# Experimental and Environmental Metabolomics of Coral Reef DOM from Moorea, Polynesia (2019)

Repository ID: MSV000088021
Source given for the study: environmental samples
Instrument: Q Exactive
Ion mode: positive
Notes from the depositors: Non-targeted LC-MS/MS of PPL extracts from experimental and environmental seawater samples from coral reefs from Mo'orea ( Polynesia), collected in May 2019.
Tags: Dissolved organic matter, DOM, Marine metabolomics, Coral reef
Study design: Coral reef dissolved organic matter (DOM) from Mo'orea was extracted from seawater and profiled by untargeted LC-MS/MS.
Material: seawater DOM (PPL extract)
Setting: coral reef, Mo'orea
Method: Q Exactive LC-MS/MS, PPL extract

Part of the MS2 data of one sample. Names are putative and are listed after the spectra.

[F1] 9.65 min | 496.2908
81.070:52[C6H9+] 89.060:85[C4H9O2+] 93.070:40[C7H9+] 95.086:49[C7H11+] 101.060:100[C5H9O2+] 107.086:56[C8H11+] 109.101:56[C8H13+] 119.086:43[C9H11+] 121.101:44[C9H13+] 133.086:43[C6H13O3+] 133.101:55[C10H13+] 145.101:48[C11H13+] 157.101:42[C12H13+] 159.117:47[C12H15+] 268.264:46[C17H34NO+] 269.190:62[C19H25O+] 297.185:74 315.196:60[C20H27O3+]
[F2] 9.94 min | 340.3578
81.070:6[C6H9+] 85.101:5[C6H13+] 95.086:9[C7H11+] 113.096:5[C7H13O+] 155.143:100[C10H19O+] 186.222:16[C12H28N+] 291.160:8 340.357:47[precursor]
[F3] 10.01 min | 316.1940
81.070:16[C6H9+] 95.086:16[C7H11+] 107.086:9[C8H11+] 109.101:9[C8H13+] 111.044:14[C6H7O2+] 127.058:10[C7H11S+] 129.055:12[C6H9O3+] 135.117:15[C10H15+] 149.060:26[C9H9O2+] 150.063:28 169.105:97[C10H17S+] 186.131:27[C10H20NS+] 203.180:11[C15H23+] 215.110:100[C11H19O2S+] 232.137:55[C11H22NO2S+ (loss of C5H8O)] 267.196:59[C16H27O3+ (loss of H3NS)] 270.189:14[C15H28NOS+ (loss of CH2O2)] 316.195:16[precursor]
[F4] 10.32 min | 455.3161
81.070:12[C6H9+] 93.070:16[C7H9+] 95.086:11[C7H11+] 105.070:9[C8H9+] 107.086:34[C8H11+] 109.101:10[C8H13+] 119.086:12[C9H11+] 121.101:9[C9H13+] 133.101:12[C10H13+] 135.117:84[C10H15+] 145.102:9[C11H13+] 147.117:8[C11H15+] 151.112:8[C10H15O+] 157.101:8[C12H13+] 314.277:11 359.223:36[C22H31O4+ (loss of C7H12)] 437.308:11 455.317:100[precursor]

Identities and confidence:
F1 (496.2908): Ion formula C26H42NO8+; adduct and structure open.
F2 (340.3578): Ion formula C22H46NO+; adduct and structure open.
F3 (316.1940): Likely formula C16H29NO3S ([M+H]+, ion C16H30NO3S+).
F4 (455.3161): Ion formula C29H43O4+; adduct and structure open.
